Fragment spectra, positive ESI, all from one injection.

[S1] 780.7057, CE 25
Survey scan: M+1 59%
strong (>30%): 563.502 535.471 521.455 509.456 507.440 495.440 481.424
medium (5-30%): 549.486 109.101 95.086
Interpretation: triacylglycerol; TG 45:1; C48H90O6; [M+NH4]+. Sum composition; the individual chains are not resolved. RT 16.7 min.
Peak formulas, by exact mass: m/z 95.086 C7H11+; m/z 109.101 C8H13+; m/z 481.424 C30H57O4+; m/z 495.440 C31H59O4+; m/z 507.440 C32H59O4+; m/z 509.456 C32H61O4+; m/z 521.455 C33H61O4+; m/z 535.471 C34H63O4+; m/z 563.502 C36H67O4+

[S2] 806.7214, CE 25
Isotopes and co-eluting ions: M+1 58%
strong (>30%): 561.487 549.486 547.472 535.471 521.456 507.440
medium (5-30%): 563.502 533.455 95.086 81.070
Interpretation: [M+NH4]+ of TG 47:2, C50H92O6 (rule-based lipid annotation). RT 16.7 min.
Peak formulas, by exact mass: m/z 81.070 C6H9+; m/z 95.086 C7H11+; m/z 507.440 C32H59O4+; m/z 521.456 C33H61O4+; m/z 533.455 C34H61O4+; m/z 535.471 C34H63O4+; m/z 547.472 C35H63O4+; m/z 549.486 C35H65O4+; m/z 561.487 C36H65O4+

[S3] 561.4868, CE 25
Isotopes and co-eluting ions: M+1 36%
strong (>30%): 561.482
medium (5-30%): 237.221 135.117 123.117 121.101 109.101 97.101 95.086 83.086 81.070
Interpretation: Tentative: FA 18:2 (C18H32O2, [2M+H]+). Class: fatty acid. Possibly an in-source product of S2. RT 16.7 min.
Peak formulas, by exact mass: m/z 81.070 C6H9+; m/z 83.086 C6H11+; m/z 95.086 C7H11+; m/z 97.101 C7H13+; m/z 109.101 C8H13+; m/z 121.101 C9H13+; m/z 123.117 C9H15+; m/z 135.117 C10H15+; m/z 561.482 C36H65O4+ precursor

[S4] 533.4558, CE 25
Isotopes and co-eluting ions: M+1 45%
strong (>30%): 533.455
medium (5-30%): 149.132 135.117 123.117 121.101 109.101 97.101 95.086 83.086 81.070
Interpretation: Composition C34H61O4+; not identified further. Class: Glycerolipids. RT 16.8 min.
Peak formulas, by exact mass: m/z 81.070 C6H9+; m/z 83.086 C6H11+; m/z 95.086 C7H11+; m/z 97.101 C7H13+; m/z 109.101 C8H13+; m/z 121.101 C9H13+; m/z 123.117 C9H15+; m/z 135.117 C10H15+; m/z 149.132 C11H17+; m/z 533.455 C34H61O4+ precursor

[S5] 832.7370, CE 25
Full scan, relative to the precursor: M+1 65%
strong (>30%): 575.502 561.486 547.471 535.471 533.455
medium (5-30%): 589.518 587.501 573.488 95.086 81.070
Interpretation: triacylglycerol; TG 49:3; C52H94O6; [M+NH4]+. RT 16.8 min.
Peak formulas, by exact mass: m/z 81.070 C6H9+; m/z 95.086 C7H11+; m/z 533.455 C34H61O4+; m/z 535.471 C34H63O4+; m/z 547.471 C35H63O4+; m/z 561.486 C36H65O4+; m/z 573.488 C37H65O4+; m/z 575.502 C37H67O4+; m/z 589.518 C38H69O4+

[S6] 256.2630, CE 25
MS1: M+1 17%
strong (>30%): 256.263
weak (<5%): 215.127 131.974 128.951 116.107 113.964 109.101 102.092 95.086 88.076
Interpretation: Composition C16H34NO+; not identified further. RT 16.8 min.
Peak formulas, by exact mass: m/z 88.076 C4H10NO+; m/z 95.086 C7H11+; m/z 102.092 C5H12NO+; m/z 109.101 C8H13+; m/z 116.107 C6H14NO+; m/z 256.263 C16H34NO+ precursor
Chance of each structure for C16H33NO [M+H]+: Palmitamide, CCCCCCCCCCCCCCCC(N)=O: 0.09; N-methylpentadecanamide, CCCCCCCCCCCCCCC(=O)NC: 0.06; something else: 0.85

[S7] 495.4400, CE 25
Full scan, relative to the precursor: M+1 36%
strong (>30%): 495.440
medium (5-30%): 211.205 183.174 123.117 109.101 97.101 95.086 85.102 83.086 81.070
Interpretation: Ion formula probably C31H59O4+. RT 16.9 min.
Peak formulas, by exact mass: m/z 81.070 C6H9+; m/z 83.086 C6H11+; m/z 85.102 C6H13+; m/z 95.086 C7H11+; m/z 97.101 C7H13+; m/z 109.101 C8H13+; m/z 123.117 C9H15+; m/z 183.174 C12H23O+; m/z 211.205 C14H27O+; m/z 495.440 C31H59O4+ precursor

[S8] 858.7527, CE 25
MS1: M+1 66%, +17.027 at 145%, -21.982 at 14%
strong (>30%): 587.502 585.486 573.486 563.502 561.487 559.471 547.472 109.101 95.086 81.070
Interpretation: Level 3: TG 51:4 | C54H96O6 | [M+NH4]+. RT 16.9 min.
Peak formulas, by exact mass: m/z 81.070 C6H9+; m/z 95.086 C7H11+; m/z 109.101 C8H13+; m/z 547.472 C35H63O4+; m/z 559.471 C36H63O4+; m/z 561.487 C36H65O4+; m/z 563.502 C36H67O4+; m/z 573.486 C37H65O4+; m/z 587.502 C38H67O4+

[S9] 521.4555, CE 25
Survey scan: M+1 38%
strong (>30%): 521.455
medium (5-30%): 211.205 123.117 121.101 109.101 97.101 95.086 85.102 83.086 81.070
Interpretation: Composition C33H61O4+; not identified further. Class: Glycerolipids. RT 16.9 min.
Peak formulas, by exact mass: m/z 81.070 C6H9+; m/z 83.086 C6H11+; m/z 85.102 C6H13+; m/z 95.086 C7H11+; m/z 97.101 C7H13+; m/z 109.101 C8H13+; m/z 121.101 C9H13+; m/z 123.117 C9H15+; m/z 211.205 C14H27O+; m/z 521.455 C33H61O4+ precursor

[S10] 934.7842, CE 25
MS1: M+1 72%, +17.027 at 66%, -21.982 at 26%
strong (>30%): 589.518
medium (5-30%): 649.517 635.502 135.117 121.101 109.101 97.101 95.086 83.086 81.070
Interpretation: triacylglycerol; TG 57:8; C60H100O6; [M+NH4]+. RT 16.9 min.
Peak formulas, by exact mass: m/z 81.070 C6H9+; m/z 83.086 C6H11+; m/z 95.086 C7H11+; m/z 97.101 C7H13+; m/z 109.101 C8H13+; m/z 121.101 C9H13+; m/z 135.117 C10H15+; m/z 589.518 C38H69O4+; m/z 635.502 C42H67O4+; m/z 649.517 C43H69O4+

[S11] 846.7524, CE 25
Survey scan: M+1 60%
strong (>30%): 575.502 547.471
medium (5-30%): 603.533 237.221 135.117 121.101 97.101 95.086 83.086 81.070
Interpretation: Level 3: TG 50:3 | C53H96O6 | [M+NH4]+. RT 16.9 min.
Peak formulas, by exact mass: m/z 81.070 C6H9+; m/z 83.086 C6H11+; m/z 95.086 C7H11+; m/z 97.101 C7H13+; m/z 121.101 C9H13+; m/z 135.117 C10H15+; m/z 237.221 C16H29O+; m/z 547.471 C35H63O4+; m/z 575.502 C37H67O4+; m/z 603.533 C39H71O4+

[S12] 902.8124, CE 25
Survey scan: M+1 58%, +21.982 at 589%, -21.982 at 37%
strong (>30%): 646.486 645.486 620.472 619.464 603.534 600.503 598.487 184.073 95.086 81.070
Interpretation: Level 4: C57H108NO6+. RT 16.9 min.
Peak formulas, by exact mass: m/z 81.070 C6H9+; m/z 95.086 C7H11+; m/z 184.073 C9H12O4+•; m/z 603.534 C39H71O4+

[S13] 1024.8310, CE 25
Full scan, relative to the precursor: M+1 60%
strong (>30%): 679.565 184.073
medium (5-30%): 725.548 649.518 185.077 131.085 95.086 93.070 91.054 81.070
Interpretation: C67H110NO6+ fits the precursor and fragments; [M+NH4]+ of C67H106O6. Structure not assigned. RT 16.9 min.
Peak formulas, by exact mass: m/z 81.070 C6H9+; m/z 91.054 C7H7+; m/z 93.070 C7H9+; m/z 95.086 C7H11+; m/z 131.085 C10H11+; m/z 184.073 C9H12O4+•; m/z 649.518 C43H69O4+; m/z 679.565 C45H75O4+

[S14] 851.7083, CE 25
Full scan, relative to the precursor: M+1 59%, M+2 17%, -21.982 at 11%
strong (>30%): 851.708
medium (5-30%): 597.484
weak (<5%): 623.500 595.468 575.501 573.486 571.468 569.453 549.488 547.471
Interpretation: Ion C53H96NaO6+, likely [M+Na]+ of C53H96O6; structure open. Class: Glycerolipids. RT 17.0 min.
Peak formulas, by exact mass: m/z 569.453 C35H62NaO4+; m/z 573.486 C35H66NaO4+; m/z 575.501 C35H68NaO4+; m/z 595.468 C37H64NaO4+; m/z 597.484 C37H66NaO4+; m/z 623.500 C39H68NaO4+; m/z 851.708 C53H96NaO6+ precursor

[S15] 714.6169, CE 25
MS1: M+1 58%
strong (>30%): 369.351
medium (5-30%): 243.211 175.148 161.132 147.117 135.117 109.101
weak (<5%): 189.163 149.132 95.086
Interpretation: CE 22:6, C49H76O2, [M+NH4]+; cholesteryl ester by its class-specific fragments. RT 17.0 min.
Peak formulas, by exact mass: m/z 95.086 C7H11+; m/z 109.101 C8H13+; m/z 135.117 C10H15+; m/z 147.117 C11H15+; m/z 149.132 C11H17+; m/z 161.132 C12H17+; m/z 175.148 C13H19+; m/z 189.163 C14H21+; m/z 243.211 C18H27+; m/z 369.351 C27H45+

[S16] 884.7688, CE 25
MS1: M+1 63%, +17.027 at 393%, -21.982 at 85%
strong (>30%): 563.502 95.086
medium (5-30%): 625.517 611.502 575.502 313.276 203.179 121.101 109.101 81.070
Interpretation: triacylglycerol; TG 53:5; C56H98O6; [M+NH4]+. Sum composition; the individual chains are not resolved. RT 17.0 min.
Peak formulas, by exact mass: m/z 81.070 C6H9+; m/z 95.086 C7H11+; m/z 109.101 C8H13+; m/z 121.101 C9H13+; m/z 203.179 C15H23+; m/z 313.276 C22H35N+•; m/z 563.502 C36H67O4+; m/z 611.502 C40H67O4+

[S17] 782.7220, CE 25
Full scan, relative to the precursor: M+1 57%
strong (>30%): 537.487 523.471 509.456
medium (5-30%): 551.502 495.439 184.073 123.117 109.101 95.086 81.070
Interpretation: triacylglycerol; TG 45:0; C48H92O6; [M+NH4]+. RT 17.0 min.
Peak formulas, by exact mass: m/z 81.070 C6H9+; m/z 95.086 C7H11+; m/z 109.101 C8H13+; m/z 123.117 C9H15+; m/z 509.456 C32H61O4+; m/z 523.471 C33H63O4+; m/z 537.487 C34H65O4+; m/z 551.502 C35H67O4+

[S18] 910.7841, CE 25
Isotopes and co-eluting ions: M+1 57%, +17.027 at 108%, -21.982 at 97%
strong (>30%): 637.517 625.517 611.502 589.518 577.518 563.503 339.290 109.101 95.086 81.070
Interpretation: triacylglycerol; TG 55:6; C58H100O6; [M+NH4]+. RT 17.1 min.
Peak formulas, by exact mass: m/z 81.070 C6H9+; m/z 95.086 C7H11+; m/z 109.101 C8H13+; m/z 339.290 C21H39O3+; m/z 563.503 C36H67O4+; m/z 577.518 C37H69O4+; m/z 589.518 C38H69O4+

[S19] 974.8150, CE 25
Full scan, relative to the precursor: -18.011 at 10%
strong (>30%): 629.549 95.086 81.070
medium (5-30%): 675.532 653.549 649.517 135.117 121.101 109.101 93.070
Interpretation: Lipid: TG 60:9 (C63H104O6, [M+NH4]+). RT 17.1 min.
Peak formulas, by exact mass: m/z 81.070 C6H9+; m/z 93.070 C7H9+; m/z 95.086 C7H11+; m/z 109.101 C8H13+; m/z 121.101 C9H13+; m/z 135.117 C10H15+; m/z 649.517 C43H69O4+; m/z 653.549 C43H73O4+

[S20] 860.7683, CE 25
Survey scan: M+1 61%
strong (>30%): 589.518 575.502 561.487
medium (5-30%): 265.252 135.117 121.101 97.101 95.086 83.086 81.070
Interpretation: Lipid: TG 51:3 (C54H98O6, [M+NH4]+). Sum composition; the individual chains are not resolved. RT 17.1 min.
Peak formulas, by exact mass: m/z 81.070 C6H9+; m/z 83.086 C6H11+; m/z 95.086 C7H11+; m/z 97.101 C7H13+; m/z 121.101 C9H13+; m/z 135.117 C10H15+; m/z 265.252 C18H33O+; m/z 561.487 C36H65O4+; m/z 575.502 C37H67O4+; m/z 589.518 C38H69O4+

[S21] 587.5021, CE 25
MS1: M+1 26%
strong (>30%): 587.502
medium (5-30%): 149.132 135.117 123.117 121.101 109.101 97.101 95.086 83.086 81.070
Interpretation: Composition C38H67O4+; not identified further. Class: Glycerolipids. RT 17.1 min.
Peak formulas, by exact mass: m/z 81.070 C6H9+; m/z 83.086 C6H11+; m/z 95.086 C7H11+; m/z 97.101 C7H13+; m/z 109.101 C8H13+; m/z 121.101 C9H13+; m/z 123.117 C9H15+; m/z 135.117 C10H15+; m/z 149.132 C11H17+; m/z 587.502 C38H67O4+ precursor

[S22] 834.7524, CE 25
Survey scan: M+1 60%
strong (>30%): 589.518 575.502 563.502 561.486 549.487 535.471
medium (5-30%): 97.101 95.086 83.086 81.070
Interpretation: Level 3: TG 49:2 | C52H96O6 | [M+NH4]+. RT 17.1 min.
Peak formulas, by exact mass: m/z 81.070 C6H9+; m/z 83.086 C6H11+; m/z 95.086 C7H11+; m/z 97.101 C7H13+; m/z 535.471 C34H63O4+; m/z 549.487 C35H65O4+; m/z 561.486 C36H65O4+; m/z 563.502 C36H67O4+; m/z 575.502 C37H67O4+; m/z 589.518 C38H69O4+

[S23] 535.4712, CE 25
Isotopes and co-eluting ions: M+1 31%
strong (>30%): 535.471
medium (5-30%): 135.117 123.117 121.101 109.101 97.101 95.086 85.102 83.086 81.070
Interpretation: Composition C34H63O4+; not identified further. Class: Glycerolipids. RT 17.1 min.
Peak formulas, by exact mass: m/z 81.070 C6H9+; m/z 83.086 C6H11+; m/z 85.102 C6H13+; m/z 95.086 C7H11+; m/z 97.101 C7H13+; m/z 109.101 C8H13+; m/z 121.101 C9H13+; m/z 123.117 C9H15+; m/z 135.117 C10H15+; m/z 535.471 C34H63O4+ precursor

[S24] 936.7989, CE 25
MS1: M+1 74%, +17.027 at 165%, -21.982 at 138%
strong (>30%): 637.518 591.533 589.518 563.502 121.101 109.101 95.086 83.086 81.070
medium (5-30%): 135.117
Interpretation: Composition C60H106NO6+; not identified further. Class: Glycerolipids. RT 17.1 min.
Peak formulas, by exact mass: m/z 81.070 C6H9+; m/z 83.086 C6H11+; m/z 95.086 C7H11+; m/z 109.101 C8H13+; m/z 121.101 C9H13+; m/z 135.117 C10H15+; m/z 563.502 C36H67O4+; m/z 589.518 C38H69O4+; m/z 591.533 C38H71O4+; m/z 637.518 C42H69O4+

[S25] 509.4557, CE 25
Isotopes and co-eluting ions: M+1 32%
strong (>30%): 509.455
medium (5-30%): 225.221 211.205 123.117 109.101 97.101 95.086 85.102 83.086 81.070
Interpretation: Ion formula probably C32H61O4+. RT 17.1 min.
Peak formulas, by exact mass: m/z 81.070 C6H9+; m/z 83.086 C6H11+; m/z 85.102 C6H13+; m/z 95.086 C7H11+; m/z 97.101 C7H13+; m/z 109.101 C8H13+; m/z 123.117 C9H15+; m/z 211.205 C14H27O+; m/z 225.221 C15H29O+; m/z 509.455 C32H61O4+ precursor

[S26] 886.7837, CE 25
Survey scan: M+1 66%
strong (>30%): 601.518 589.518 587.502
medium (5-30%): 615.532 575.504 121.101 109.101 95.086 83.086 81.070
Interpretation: Level 3: TG 53:4 | C56H100O6 | [M+NH4]+. Sum composition; the individual chains are not resolved. RT 17.1 min.
Peak formulas, by exact mass: m/z 81.070 C6H9+; m/z 83.086 C6H11+; m/z 95.086 C7H11+; m/z 109.101 C8H13+; m/z 121.101 C9H13+; m/z 575.504 C37H67O4+; m/z 587.502 C38H67O4+; m/z 589.518 C38H69O4+; m/z 601.518 C39H69O4+

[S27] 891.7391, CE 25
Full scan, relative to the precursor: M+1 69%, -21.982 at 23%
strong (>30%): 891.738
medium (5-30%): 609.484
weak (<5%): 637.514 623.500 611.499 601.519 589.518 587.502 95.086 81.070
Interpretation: Ion C56H100NaO6+, likely [M+Na]+ of C56H100O6; structure open. Class: Glycerolipids. RT 17.1 min.
Peak formulas, by exact mass: m/z 81.070 C6H9+; m/z 95.086 C7H11+; m/z 609.484 C38H66NaO4+; m/z 611.499 C38H68NaO4+; m/z 623.500 C39H68NaO4+; m/z 891.738 C56H100NaO6+ precursor

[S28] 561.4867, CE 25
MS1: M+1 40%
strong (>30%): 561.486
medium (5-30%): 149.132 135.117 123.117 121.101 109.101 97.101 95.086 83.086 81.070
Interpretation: Composition C36H65O4+; not identified further. Class: Glycerolipids. RT 17.2 min.
Peak formulas, by exact mass: m/z 81.070 C6H9+; m/z 83.086 C6H11+; m/z 95.086 C7H11+; m/z 97.101 C7H13+; m/z 109.101 C8H13+; m/z 121.101 C9H13+; m/z 123.117 C9H15+; m/z 135.117 C10H15+; m/z 149.132 C11H17+; m/z 561.486 C36H65O4+ precursor

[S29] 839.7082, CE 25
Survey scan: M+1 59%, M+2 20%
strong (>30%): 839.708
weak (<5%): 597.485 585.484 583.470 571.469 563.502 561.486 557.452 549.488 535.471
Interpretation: Ion C52H96NaO6+, likely [M+Na]+ of C52H96O6; structure open. Class: Glycerolipids. RT 17.2 min.
Peak formulas, by exact mass: m/z 571.469 C35H64NaO4+; m/z 583.470 C36H64NaO4+; m/z 597.485 C37H66NaO4+; m/z 839.708 C52H96NaO6+ precursor

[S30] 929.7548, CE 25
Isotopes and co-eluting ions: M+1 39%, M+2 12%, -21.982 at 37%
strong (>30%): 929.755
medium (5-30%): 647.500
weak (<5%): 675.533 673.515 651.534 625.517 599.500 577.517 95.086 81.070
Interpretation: Ion formula probably C59H102NaO6+. RT 17.2 min.
Peak formulas, by exact mass: m/z 81.070 C6H9+; m/z 95.086 C7H11+; m/z 577.517 C35H70NaO4+; m/z 599.500 C37H68NaO4+; m/z 625.517 C39H70NaO4+; m/z 647.500 C41H68NaO4+; m/z 673.515 C43H70NaO4+; m/z 675.533 C43H72NaO4+; m/z 929.755 C59H102NaO6+ precursor

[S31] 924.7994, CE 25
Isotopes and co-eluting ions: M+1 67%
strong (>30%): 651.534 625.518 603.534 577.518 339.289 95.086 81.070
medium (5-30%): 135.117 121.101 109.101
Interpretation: triacylglycerol; TG 56:6; C59H102O6; [M+NH4]+. RT 17.2 min.
Peak formulas, by exact mass: m/z 81.070 C6H9+; m/z 95.086 C7H11+; m/z 109.101 C8H13+; m/z 121.101 C9H13+; m/z 135.117 C10H15+; m/z 339.289 C21H39O3+; m/z 577.518 C37H69O4+; m/z 603.534 C39H71O4+; m/z 625.518 C41H69O4+; m/z 651.534 C43H71O4+

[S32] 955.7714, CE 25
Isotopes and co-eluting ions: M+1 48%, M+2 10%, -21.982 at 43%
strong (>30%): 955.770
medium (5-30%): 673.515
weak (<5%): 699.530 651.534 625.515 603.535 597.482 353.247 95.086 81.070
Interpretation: Ion C61H104NaO6+, likely [M+Na]+ of C61H104O6; structure open. Class: Glycerolipids. RT 17.2 min.
Peak formulas, by exact mass: m/z 81.070 C6H9+; m/z 95.086 C7H11+; m/z 353.247 C22H34NaO2+; m/z 625.515 C39H70NaO4+; m/z 673.515 C43H70NaO4+; m/z 699.530 C45H72NaO4+; m/z 955.770 C61H104NaO6+ precursor

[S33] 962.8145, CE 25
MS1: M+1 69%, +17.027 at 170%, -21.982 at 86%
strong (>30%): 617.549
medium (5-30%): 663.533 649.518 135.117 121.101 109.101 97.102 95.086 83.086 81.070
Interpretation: Composition C60H109NNaO6+; not identified further. Another ion of the same compound would help confirm this. RT 17.2 min.
Peak formulas, by exact mass: m/z 81.070 C6H9+; m/z 83.086 C6H11+; m/z 95.086 C7H11+; m/z 97.102 C7H13+; m/z 109.101 C8H13+; m/z 121.101 C9H13+; m/z 135.117 C10H15+; m/z 649.518 C41H70NaO4+; m/z 663.533 C42H72NaO4+

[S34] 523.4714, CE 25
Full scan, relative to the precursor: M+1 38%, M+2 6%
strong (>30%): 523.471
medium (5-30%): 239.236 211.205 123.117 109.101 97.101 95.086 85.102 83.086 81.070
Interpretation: Ion formula probably C33H63O4+. RT 17.2 min.
Peak formulas, by exact mass: m/z 81.070 C6H9+; m/z 83.086 C6H11+; m/z 85.102 C6H13+; m/z 95.086 C7H11+; m/z 97.101 C7H13+; m/z 109.101 C8H13+; m/z 123.117 C9H15+; m/z 211.205 C14H27O+; m/z 239.236 C16H31O+; m/z 523.471 C33H63O4+ precursor

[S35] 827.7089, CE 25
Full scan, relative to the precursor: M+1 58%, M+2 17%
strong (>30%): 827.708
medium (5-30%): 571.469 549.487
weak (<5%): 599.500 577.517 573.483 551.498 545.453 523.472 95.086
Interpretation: Ion C51H96NaO6+, likely [M+Na]+ of C51H96O6; structure open. Class: Glycerolipids. RT 17.2 min.
Peak formulas, by exact mass: m/z 95.086 C7H11+; m/z 545.453 C33H62NaO4+; m/z 571.469 C35H64NaO4+; m/z 577.517 C35H70NaO4+; m/z 599.500 C37H68NaO4+; m/z 827.708 C51H96NaO6+ precursor

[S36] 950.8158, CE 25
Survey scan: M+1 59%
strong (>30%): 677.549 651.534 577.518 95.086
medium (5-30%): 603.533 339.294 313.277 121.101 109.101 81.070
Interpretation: Lipid: TG 58:7 (C61H104O6, [M+NH4]+). RT 17.2 min.
Peak formulas, by exact mass: m/z 81.070 C6H9+; m/z 95.086 C7H11+; m/z 109.101 C8H13+; m/z 121.101 C9H13+; m/z 313.277 C22H35N+•; m/z 577.518 C37H69O4+; m/z 651.534 C43H71O4+; m/z 677.549 C45H73O4+

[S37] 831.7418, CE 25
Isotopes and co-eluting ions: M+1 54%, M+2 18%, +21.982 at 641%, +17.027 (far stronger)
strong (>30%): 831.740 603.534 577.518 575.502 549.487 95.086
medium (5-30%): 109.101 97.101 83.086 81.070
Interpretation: Ion C53H99O6+, likely [M+H]+ of C53H98O6; structure open. Class: Glycerolipids. RT 17.3 min.
Peak formulas, by exact mass: m/z 81.070 C6H9+; m/z 83.086 C6H11+; m/z 95.086 C7H11+; m/z 97.101 C7H13+; m/z 109.101 C8H13+; m/z 549.487 C35H65O4+; m/z 575.502 C37H67O4+; m/z 577.518 C37H69O4+; m/z 603.534 C39H71O4+; m/z 831.740 C53H99O6+ precursor

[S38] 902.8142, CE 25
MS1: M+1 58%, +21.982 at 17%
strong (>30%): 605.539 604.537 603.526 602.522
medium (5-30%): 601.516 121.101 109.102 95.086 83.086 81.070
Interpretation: The ion is best explained as C57H108NO6+. RT 17.3 min.
Peak formulas, by exact mass: m/z 81.070 C6H9+; m/z 83.086 C6H11+; m/z 95.086 C7H11+; m/z 109.102 C8H13+; m/z 121.101 C9H13+; m/z 605.539 C38H71NO4+•

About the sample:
Species: Homo sapiens
Instrument: ABI Sciex 6600 TripleTOF
Strain: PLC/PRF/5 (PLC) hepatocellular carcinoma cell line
Genotype: wild type
Material: Cultured cells
Sample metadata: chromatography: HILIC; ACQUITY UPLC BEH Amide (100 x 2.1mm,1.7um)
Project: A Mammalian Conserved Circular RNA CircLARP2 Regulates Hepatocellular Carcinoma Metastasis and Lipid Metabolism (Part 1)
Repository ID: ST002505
